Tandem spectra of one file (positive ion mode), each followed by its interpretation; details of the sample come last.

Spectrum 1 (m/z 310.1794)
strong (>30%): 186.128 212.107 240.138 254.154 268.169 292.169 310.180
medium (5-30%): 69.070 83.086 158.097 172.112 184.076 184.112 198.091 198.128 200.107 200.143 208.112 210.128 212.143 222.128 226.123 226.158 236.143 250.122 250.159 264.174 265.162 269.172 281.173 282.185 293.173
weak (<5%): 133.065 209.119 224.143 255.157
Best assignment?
Ion formula probably C20H24NO2+. Observed at 3.8 min.
Annotated peaks: 310.180 = C20H24NO2+ (precursor); 292.169 = C20H22NO+ loss of H2O; 282.185 = C19H24NO+ loss of CO; 268.169 = C18H22NO+ loss of C2H2O; 264.174 = C19H22N+ loss of CH2O2; 254.154 = C17H20NO+ loss of C3H4O; 250.159 = C18H20N+ loss of C2H4O2; 250.122 = C17H16NO+ loss of C3H8O; 240.138 = C16H18NO+ loss of C4H6O; 236.143 = C17H18N+ loss of C3H6O2; 226.158 = C16H20N+ loss of C4H4O2; 226.123 = C15H16NO+ loss of C5H8O; 222.128 = C16H16N+ loss of C4H8O2; 212.143 = C15H18N+ loss of C5H6O2; 212.107 = C14H14NO+ loss of C6H10O; 210.128 = C15H16N+; 208.112 = C15H14N+; 200.143 = C14H18N+; 200.107 = C13H14NO+; 198.128 = C14H16N+; 198.091 = C13H12NO+; 186.128 = C13H16N+; 184.112 = C13H14N+; 184.076 = C12H10NO+; 172.112 = C12H14N+; 158.097 = C11H12N+; 133.065 = C9H9O+; 83.086 = C6H11+; 69.070 = C5H9+

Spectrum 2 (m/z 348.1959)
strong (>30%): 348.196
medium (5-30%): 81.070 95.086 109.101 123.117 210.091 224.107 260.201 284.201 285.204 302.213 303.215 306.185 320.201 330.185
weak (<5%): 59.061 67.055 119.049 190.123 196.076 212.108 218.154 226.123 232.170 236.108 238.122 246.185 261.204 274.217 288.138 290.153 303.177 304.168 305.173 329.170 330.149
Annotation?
Ion formula probably C23H26NO2+. Observed at 3.9 min.
Annotated peaks: 348.196 = C23H26NO2+ (precursor); 330.185 = C23H24NO+ loss of H2O; 320.201 = C22H26NO+ loss of CO; 306.185 = C21H24NO+ loss of C2H2O; 290.153 = C20H20NO+ loss of C3H6O; 288.138 = C20H18NO+ loss of C3H8O; 238.122 = C16H16NO+; 236.108 = C16H14NO+; 232.170 = C15H22NO+; 226.123 = C15H16NO+; 224.107 = C15H14NO+; 218.154 = C14H20NO+; 212.108 = C14H14NO+; 210.091 = C14H12NO+; 196.076 = C13H10NO+; 190.123 = C12H16NO+; 123.117 = C9H15+; 119.049 = C8H7O+; 109.101 = C8H13+; 95.086 = C7H11+; 81.070 = C6H9+; 67.055 = C5H7+

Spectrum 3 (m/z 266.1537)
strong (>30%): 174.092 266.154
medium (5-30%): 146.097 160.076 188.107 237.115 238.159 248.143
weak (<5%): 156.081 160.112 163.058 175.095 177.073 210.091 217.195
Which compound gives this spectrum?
Ion formula C18H20NO+; adduct and structure open. Observed at 4.2 min.
Annotated peaks: 266.154 = C18H20NO+ (precursor); 248.143 = C18H18N+ loss of H2O; 238.159 = C17H20N+ loss of CO; 188.107 = C12H14NO+ loss of C6H6; 174.092 = C11H12NO+ loss of C7H8; 160.076 = C10H10NO+; 146.097 = C10H12N+

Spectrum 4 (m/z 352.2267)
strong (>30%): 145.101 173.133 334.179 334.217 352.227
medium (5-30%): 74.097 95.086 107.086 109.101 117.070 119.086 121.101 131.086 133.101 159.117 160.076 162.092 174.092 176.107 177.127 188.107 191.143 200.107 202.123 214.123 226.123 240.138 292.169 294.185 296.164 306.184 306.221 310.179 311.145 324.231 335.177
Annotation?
Ion formula C23H30NO2+; adduct and structure open. Observed at 3.9 min.
Annotated peaks: 352.227 = C23H30NO2+ (precursor); 334.217 = C23H28NO+ loss of H2O; 324.231 = C22H30NO+ loss of CO; 310.179 = C20H24NO2+ loss of C3H6; 306.221 = C22H28N+ loss of CH2O2; 306.184 = C21H24NO+ loss of C2H6O; 296.164 = C19H22NO2+ loss of C4H8; 294.185 = C20H24NO+ loss of C3H6O; 292.169 = C20H22NO+ loss of C3H8O; 240.138 = C16H18NO+; 226.123 = C15H16NO+; 214.123 = C14H16NO+; 202.123 = C13H16NO+; 200.107 = C13H14NO+; 191.143 = C13H19O+; 188.107 = C12H14NO+; 177.127 = C12H17O+; 176.107 = C11H14NO+; 174.092 = C11H12NO+; 173.133 = C13H17+; 162.092 = C10H12NO+; 160.076 = C10H10NO+; 159.117 = C12H15+; 145.101 = C11H13+; 133.101 = C10H13+; 131.086 = C10H11+; 121.101 = C9H13+; 119.086 = C9H11+; 117.070 = C9H9+; 109.101 = C8H13+; 107.086 = C8H11+; 95.086 = C7H11+; 74.097 = C4H12N+

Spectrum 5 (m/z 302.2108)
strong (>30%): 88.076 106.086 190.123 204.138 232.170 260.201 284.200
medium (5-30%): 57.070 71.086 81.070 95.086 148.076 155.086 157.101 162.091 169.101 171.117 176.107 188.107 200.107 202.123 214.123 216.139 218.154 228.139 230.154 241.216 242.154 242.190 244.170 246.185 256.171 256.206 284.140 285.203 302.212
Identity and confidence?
Ion formula probably C19H28NO2+. Observed at 4.0 min.
Annotated peaks: 302.212 = C19H28NO2+ (precursor); 284.200 = C19H26NO+ loss of H2O; 260.201 = C17H26NO+ loss of C2H2O; 256.206 = C18H26N+ loss of CH2O2; 256.171 = C17H22NO+ loss of C2H6O; 246.185 = C16H24NO+ loss of C3H4O; 244.170 = C16H22NO+ loss of C3H6O; 242.190 = C17H24N+ loss of C2H4O2; 242.154 = C16H20NO+ loss of C3H8O; 232.170 = C15H22NO+ loss of C4H6O; 230.154 = C15H20NO+ loss of C4H8O; 228.139 = C15H18NO+ loss of C4H10O; 218.154 = C14H20NO+ loss of C5H8O; 216.139 = C14H18NO+ loss of C5H10O; 214.123 = C14H16NO+ loss of C5H12O; 204.138 = C13H18NO+ loss of C6H10O; 202.123 = C13H16NO+; 200.107 = C13H14NO+; 190.123 = C12H16NO+; 188.107 = C12H14NO+; 176.107 = C11H14NO+; 171.117 = C13H15+; 169.101 = C13H13+; 162.091 = C10H12NO+; 157.101 = C12H13+; 155.086 = C12H11+; 148.076 = C9H10NO+; 106.086 = C4H12NO2+; 95.086 = C7H11+; 88.076 = C4H10NO+; 81.070 = C6H9+; 71.086 = C5H11+; 57.070 = C4H9+

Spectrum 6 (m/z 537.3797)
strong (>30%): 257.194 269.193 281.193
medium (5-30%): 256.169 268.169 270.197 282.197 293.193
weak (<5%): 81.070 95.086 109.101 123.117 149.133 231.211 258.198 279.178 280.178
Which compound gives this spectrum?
No annotation. Observed at 4.2 min.

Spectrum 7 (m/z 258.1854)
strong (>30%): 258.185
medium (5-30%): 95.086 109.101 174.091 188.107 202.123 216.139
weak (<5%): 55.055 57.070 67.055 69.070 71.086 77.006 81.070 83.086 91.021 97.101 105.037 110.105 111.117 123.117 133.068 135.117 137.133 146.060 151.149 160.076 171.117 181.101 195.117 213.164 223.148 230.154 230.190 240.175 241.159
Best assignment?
Ion formula C17H24NO+; adduct and structure open. Observed at 4.0 min.
Annotated peaks: 258.185 = C17H24NO+ (precursor); 241.159 = C17H21O+ loss of NH3; 240.175 = C17H22N+ loss of H2O; 230.190 = C16H24N+ loss of CO; 230.154 = C15H20NO+ loss of C2H4; 223.148 = C17H19+ loss of H2O + NH3; 216.139 = C14H18NO+ loss of C3H6; 213.164 = C16H21+ loss of CH3NO; 202.123 = C13H16NO+ loss of C4H8; 195.117 = C15H15+ loss of C2H9NO; 188.107 = C12H14NO+ loss of C5H10; 181.101 = C14H13+ loss of C3H11NO; 174.091 = C11H12NO+ loss of C6H12; 171.117 = C13H15+ loss of C4H9NO; 160.076 = C10H10NO+ loss of C7H14; 151.149 = C11H19+; 146.060 = C9H8NO+; 137.133 = C10H17+; 135.117 = C10H15+; 123.117 = C9H15+; 111.117 = C8H15+; 109.101 = C8H13+; 97.101 = C7H13+; 95.086 = C7H11+; 83.086 = C6H11+; 81.070 = C6H9+; 71.086 = C5H11+; 69.070 = C5H9+; 67.055 = C5H7+; 57.070 = C4H9+; 55.055 = C4H7+

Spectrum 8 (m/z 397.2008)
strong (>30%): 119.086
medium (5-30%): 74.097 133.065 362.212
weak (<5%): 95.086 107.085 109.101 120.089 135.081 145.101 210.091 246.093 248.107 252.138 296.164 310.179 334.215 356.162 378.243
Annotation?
Ion formula C24H29O5+; adduct and structure open. Observed at 4.0 min.
Annotated peaks: 133.065 = C9H9O+; 119.086 = C9H11+
Ranked candidates for C24H30O6 [M+H-H2O]+: Dimethyldibenzylidene sorbitol, Cc1ccc(C2OC3COC(c4ccc(C)c(C)c4)OC3C(C(O)CO)O2)cc1C, p=21%; Cc1ccc(C)c(C2OC3COC(c4cc(C)ccc4C)OC3C(C(O)CO)O2)c1, p=7%; something else, p=72%

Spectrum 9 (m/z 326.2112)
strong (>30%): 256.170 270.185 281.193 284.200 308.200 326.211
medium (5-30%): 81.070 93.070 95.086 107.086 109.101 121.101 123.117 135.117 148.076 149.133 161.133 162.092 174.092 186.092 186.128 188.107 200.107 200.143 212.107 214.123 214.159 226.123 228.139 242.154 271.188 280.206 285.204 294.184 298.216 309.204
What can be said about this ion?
Ion formula C21H28NO2+; adduct and structure open. Observed at 4.2 min.
Annotated peaks: 326.211 = C21H28NO2+ (precursor); 308.200 = C21H26NO+ loss of H2O; 298.216 = C20H28NO+ loss of CO; 284.200 = C19H26NO+ loss of C2H2O; 280.206 = C20H26N+ loss of CH2O2; 270.185 = C18H24NO+ loss of C3H4O; 256.170 = C17H22NO+ loss of C4H6O; 242.154 = C16H20NO+ loss of C5H8O; 228.139 = C15H18NO+ loss of C6H10O; 226.123 = C15H16NO+; 214.159 = C15H20N+; 214.123 = C14H16NO+; 212.107 = C14H14NO+; 200.143 = C14H18N+; 200.107 = C13H14NO+; 188.107 = C12H14NO+; 186.128 = C13H16N+; 186.092 = C12H12NO+; 174.092 = C11H12NO+; 162.092 = C10H12NO+; 161.133 = C12H17+; 149.133 = C11H17+; 148.076 = C9H10NO+; 135.117 = C10H15+; 123.117 = C9H15+; 121.101 = C9H13+; 109.101 = C8H13+; 107.086 = C8H11+; 95.086 = C7H11+; 93.070 = C7H9+; 81.070 = C6H9+

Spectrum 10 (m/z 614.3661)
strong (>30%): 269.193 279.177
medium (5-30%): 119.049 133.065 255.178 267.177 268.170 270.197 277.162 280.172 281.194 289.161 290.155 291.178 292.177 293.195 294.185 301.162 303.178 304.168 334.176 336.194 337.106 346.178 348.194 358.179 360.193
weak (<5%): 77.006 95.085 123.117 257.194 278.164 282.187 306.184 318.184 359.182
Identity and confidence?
Unknown. Observed at 4.0 min.

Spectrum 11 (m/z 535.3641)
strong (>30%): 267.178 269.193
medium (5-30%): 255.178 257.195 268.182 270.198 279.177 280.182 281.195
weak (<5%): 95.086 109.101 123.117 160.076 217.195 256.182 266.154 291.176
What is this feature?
Unknown. Observed at 4.0 min.

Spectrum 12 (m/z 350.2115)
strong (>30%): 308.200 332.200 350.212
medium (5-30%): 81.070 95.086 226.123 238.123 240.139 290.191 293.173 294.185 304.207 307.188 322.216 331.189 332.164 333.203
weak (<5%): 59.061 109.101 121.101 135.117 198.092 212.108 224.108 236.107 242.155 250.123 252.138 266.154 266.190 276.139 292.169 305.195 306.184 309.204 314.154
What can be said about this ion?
Ion formula C23H28NO2+; adduct and structure open. Observed at 4.1 min.
Annotated peaks: 350.212 = C23H28NO2+ (precursor); 332.200 = C23H26NO+ loss of H2O; 322.216 = C22H28NO+ loss of CO; 308.200 = C21H26NO+ loss of C2H2O; 306.184 = C21H24NO+ loss of C2H4O; 304.207 = C22H26N+ loss of CH2O2; 294.185 = C20H24NO+ loss of C3H4O; 292.169 = C20H22NO+ loss of C3H6O; 290.191 = C21H24N+ loss of C2H4O2; 276.139 = C19H18NO+ loss of C4H10O; 266.190 = C19H24N+ loss of C4H4O2; 266.154 = C18H20NO+ loss of C5H8O; 252.138 = C17H18NO+ loss of C6H10O; 250.123 = C17H16NO+; 242.155 = C16H20NO+; 240.139 = C16H18NO+; 238.123 = C16H16NO+; 236.107 = C16H14NO+; 226.123 = C15H16NO+; 224.108 = C15H14NO+; 212.108 = C14H14NO+; 198.092 = C13H12NO+; 135.117 = C10H15+; 121.101 = C9H13+; 109.101 = C8H13+; 95.086 = C7H11+; 81.070 = C6H9+

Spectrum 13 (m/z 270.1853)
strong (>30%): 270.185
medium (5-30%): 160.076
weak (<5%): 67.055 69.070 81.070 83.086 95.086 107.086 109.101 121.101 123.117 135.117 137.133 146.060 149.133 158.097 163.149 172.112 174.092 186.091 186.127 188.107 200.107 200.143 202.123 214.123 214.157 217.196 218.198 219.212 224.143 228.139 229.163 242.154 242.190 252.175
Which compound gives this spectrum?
Ion formula C18H24NO+; adduct and structure open. Observed at 3.9 min.
Annotated peaks: 270.185 = C18H24NO+ (precursor); 252.175 = C18H22N+ loss of H2O; 242.190 = C17H24N+ loss of CO; 242.154 = C16H20NO+ loss of C2H4; 228.139 = C15H18NO+ loss of C3H6; 224.143 = C16H18N+ loss of C2H6O; 214.123 = C14H16NO+ loss of C4H8; 202.123 = C13H16NO+ loss of C5H8; 200.143 = C14H18N+ loss of C4H6O; 200.107 = C13H14NO+ loss of C5H10; 188.107 = C12H14NO+ loss of C6H10; 186.127 = C13H16N+ loss of C5H8O; 186.091 = C12H12NO+ loss of C6H12; 174.092 = C11H12NO+ loss of C7H12; 172.112 = C12H14N+ loss of C6H10O; 163.149 = C12H19+; 160.076 = C10H10NO+; 158.097 = C11H12N+; 149.133 = C11H17+; 146.060 = C9H8NO+; 137.133 = C10H17+; 135.117 = C10H15+; 123.117 = C9H15+; 121.101 = C9H13+; 109.101 = C8H13+; 107.086 = C8H11+; 95.086 = C7H11+; 83.086 = C6H11+; 81.070 = C6H9+; 69.070 = C5H9+; 67.055 = C5H7+

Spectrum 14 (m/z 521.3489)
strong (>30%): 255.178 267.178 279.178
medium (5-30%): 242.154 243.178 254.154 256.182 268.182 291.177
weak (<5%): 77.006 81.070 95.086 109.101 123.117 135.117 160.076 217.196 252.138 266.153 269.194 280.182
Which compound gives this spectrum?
No confident match or formula. Observed at 4.0 min.

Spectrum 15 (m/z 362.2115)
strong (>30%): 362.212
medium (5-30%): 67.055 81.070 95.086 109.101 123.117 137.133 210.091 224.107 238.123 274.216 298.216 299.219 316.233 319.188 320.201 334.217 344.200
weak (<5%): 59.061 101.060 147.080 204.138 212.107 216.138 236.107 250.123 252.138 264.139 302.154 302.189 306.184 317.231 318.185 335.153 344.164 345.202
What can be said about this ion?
Ion formula probably C24H28NO2+. Observed at 4.1 min.
Annotated peaks: 362.212 = C24H28NO2+ (precursor); 344.200 = C24H26NO+ loss of H2O; 334.217 = C23H28NO+ loss of CO; 320.201 = C22H26NO+ loss of C2H2O; 318.185 = C22H24NO+ loss of C2H4O; 306.184 = C21H24NO+ loss of C3H4O; 302.189 = C22H24N+ loss of C2H4O2; 302.154 = C21H20NO+ loss of C3H8O; 264.139 = C18H18NO+ loss of C6H10O; 252.138 = C17H18NO+; 250.123 = C17H16NO+; 238.123 = C16H16NO+; 236.107 = C16H14NO+; 224.107 = C15H14NO+; 216.138 = C14H18NO+; 212.107 = C14H14NO+; 210.091 = C14H12NO+; 204.138 = C13H18NO+; 147.080 = C10H11O+; 137.133 = C10H17+; 123.117 = C9H15+; 109.101 = C8H13+; 101.060 = C5H9O2+; 95.086 = C7H11+; 81.070 = C6H9+; 67.055 = C5H7+

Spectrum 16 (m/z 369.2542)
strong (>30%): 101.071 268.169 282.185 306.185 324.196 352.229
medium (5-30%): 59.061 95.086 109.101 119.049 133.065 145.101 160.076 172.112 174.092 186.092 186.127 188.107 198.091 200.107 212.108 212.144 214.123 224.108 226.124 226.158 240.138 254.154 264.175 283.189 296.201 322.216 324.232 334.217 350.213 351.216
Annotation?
Ion formula probably C23H33N2O2+. This ion alone may not settle the call. Observed at 3.9 min.
Annotated peaks: 334.217 = C23H28NO+ loss of H2O + NH3; 324.232 = C22H30NO+ loss of CH3NO; 324.196 = C21H26NO2+ loss of C2H7N; 322.216 = C22H28NO+ loss of CH5NO; 306.185 = C21H24NO+ loss of C2H9NO; 296.201 = C20H26NO+ loss of C3H7NO; 282.185 = C19H24NO+ loss of C4H9NO; 268.169 = C18H22NO+; 264.175 = C19H22N+; 254.154 = C17H20NO+; 240.138 = C16H18NO+; 226.158 = C16H20N+; 226.124 = C15H16NO+; 224.108 = C15H14NO+; 214.123 = C14H16NO+; 212.144 = C15H18N+; 212.108 = C14H14NO+; 200.107 = C13H14NO+; 198.091 = C13H12NO+; 188.107 = C12H14NO+; 186.127 = C13H16N+; 186.092 = C12H12NO+; 174.092 = C11H12NO+; 172.112 = C12H14N+; 160.076 = C10H10NO+; 145.101 = C11H13+; 133.065 = C9H9O+; 119.049 = C8H7O+; 109.101 = C8H13+; 101.071 = C4H9N2O+; 95.086 = C7H11+; 59.061 = C2H7N2+

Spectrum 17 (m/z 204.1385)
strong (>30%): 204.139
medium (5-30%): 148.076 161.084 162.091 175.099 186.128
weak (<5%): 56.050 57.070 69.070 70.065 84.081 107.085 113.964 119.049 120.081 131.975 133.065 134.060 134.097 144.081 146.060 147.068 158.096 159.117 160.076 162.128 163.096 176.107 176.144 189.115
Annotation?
Ion formula C13H18NO+; adduct and structure open. Observed at 4.0 min.
Annotated peaks: 204.139 = C13H18NO+ (precursor); 189.115 = C12H15NO+•; 186.128 = C13H16N+ loss of H2O; 176.144 = C12H18N+ loss of CO; 176.107 = C11H14NO+ loss of C2H4; 175.099 = C11H13NO+•; 162.128 = C11H16N+ loss of C2H2O; 162.091 = C10H12NO+ loss of C3H6; 161.084 = C10H11NO+•; 160.076 = C10H10NO+ loss of C3H8; 159.117 = C12H15+ loss of CH3NO; 148.076 = C9H10NO+ loss of C4H8; 147.068 = C9H9NO+•; 146.060 = C9H8NO+ loss of C4H10; 144.081 = C10H10N+ loss of C3H8O; 134.097 = C9H12N+ loss of C4H6O; 133.065 = C9H9O+ loss of C4H9N; 120.081 = C8H10N+ loss of C5H8O; 119.049 = C8H7O+ loss of C5H11N; 107.085 = C8H11+ loss of C5H7NO; 84.081 = C5H10N+; 70.065 = C4H8N+; 57.070 = C4H9+; 56.050 = C3H6N+

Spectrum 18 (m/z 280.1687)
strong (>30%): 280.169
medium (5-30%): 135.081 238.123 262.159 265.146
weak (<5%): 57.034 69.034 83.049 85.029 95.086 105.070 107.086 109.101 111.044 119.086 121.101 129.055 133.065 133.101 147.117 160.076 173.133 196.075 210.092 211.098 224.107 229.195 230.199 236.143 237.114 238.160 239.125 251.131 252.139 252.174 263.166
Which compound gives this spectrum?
Ion formula probably C19H22NO+. Observed at 3.8 min.
Annotated peaks: 280.169 = C19H22NO+ (precursor); 265.146 = C18H19NO+•; 263.166 = C19H21N+•; 262.159 = C19H20N+ loss of H2O; 252.174 = C18H22N+ loss of CO; 252.139 = C17H18NO+ loss of C2H4; 251.131 = C17H17NO+•; 238.160 = C17H20N+ loss of C2H2O; 238.123 = C16H16NO+ loss of C3H6; 237.114 = C16H15NO+•; 236.143 = C17H18N+ loss of C2H4O; 224.107 = C15H14NO+ loss of C4H8; 211.098 = C14H13NO+•; 210.092 = C14H12NO+ loss of C5H10; 196.075 = C13H10NO+ loss of C6H12; 173.133 = C13H17+; 160.076 = C10H10NO+; 147.117 = C11H15+; 135.081 = C9H11O+; 133.101 = C10H13+; 133.065 = C9H9O+; 121.101 = C9H13+; 119.086 = C9H11+; 109.101 = C8H13+; 107.086 = C8H11+; 105.070 = C8H9+; 95.086 = C7H11+; 83.049 = C5H7O+; 69.034 = C4H5O+; 57.034 = C3H5O+

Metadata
Source given for the study: environmental samples
Instrument: Q Exactive
Preparation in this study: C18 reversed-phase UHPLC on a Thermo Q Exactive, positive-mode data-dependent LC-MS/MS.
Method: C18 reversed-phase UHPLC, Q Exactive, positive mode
Dataset: EMP 500 Metabolomics
